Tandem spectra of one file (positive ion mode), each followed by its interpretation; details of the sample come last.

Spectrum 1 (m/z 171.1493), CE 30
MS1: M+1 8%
72.045 = 34 "C3H6NO+",
83.086 = 8 "C6H11+",
89.071 = 60 "C3H9N2O+",
171.149 = 100 "C9H19N2O+ precursor"
Call: Ion C9H19N2O+, likely [M+H]+ of C9H18N2O; structure open. Confidence 0.90. Retention 0.5 min.
Candidates for C9H18N2O [M+H]+, with the chance of each: 3-Cyclohexyl-1,1-dimethylurea, CN(C)C(=O)NC1CCCCC1, p=28%; not listed, p=72%

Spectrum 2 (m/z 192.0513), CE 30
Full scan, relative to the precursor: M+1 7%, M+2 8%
71.990 = 2,
84.081 = 2,
128.053 = 100 "C6H10NS+",
133.068 = 22 "C6H13OS+",
192.051 = 23 "C7H14NOS2+ precursor"
Call: The ion is C7H14NOS2+. Likely class: Sulfoxides. Confidence 1.00. Retention 0.5 min.

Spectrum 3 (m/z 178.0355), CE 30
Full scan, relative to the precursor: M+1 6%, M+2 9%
71.990 = 16 "C2H2NS+",
114.037 = 100 "C5H8NS+",
119.053 = 14 "C5H11OS+",
178.036 = 4 "C6H12NOS2+ precursor"
Call: The ion is C6H12NOS2+. May be an in-source fragment. Confidence 1.00. Retention 0.4 min.

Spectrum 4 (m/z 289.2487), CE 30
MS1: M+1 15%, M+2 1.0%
163.149 = 4,
180.175 = 7 "C12H22N+",
181.159 = 3,
198.185 = 3,
226.180 = 100 "C13H24NO2+",
244.191 = 9 "C13H26NO3+"
Call: Tentative composition C15H33N2O3+. Confidence 0.61. Retention 0.5 min.

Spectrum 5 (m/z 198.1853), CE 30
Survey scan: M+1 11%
83.086 = 1 "C6H11+",
85.028 = 1,
97.101 = 1 "C7H13+",
100.076 = 1 "C5H10NO+",
114.092 = 1 "C6H12NO+",
198.186 = 100 "C12H24NO+ precursor"
Call: Ion C12H24NO+, likely [M+H]+ of C12H23NO; structure open. Confidence 0.71. Retention 0.4 min.
Candidates for C12H23NO [M+H]+, with the chance of each: Azacyclotridecan-2-one, O=C1CCCCCCCCCCCN1, p=23%; 3-octylpyrrolidin-2-one, CCCCCCCCC1CCNC1=O, p=5%; not listed, p=72%

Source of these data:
Organism or sample type: Arabidopsis thaliana
Mass spectrometer: Thermo Q Exactive HF hybrid Orbitrap
Material: plant tissue
Method: lipidomics, CSH C18, positive mode
Dataset: Arabidopsis Nit1 knockout metabolomics
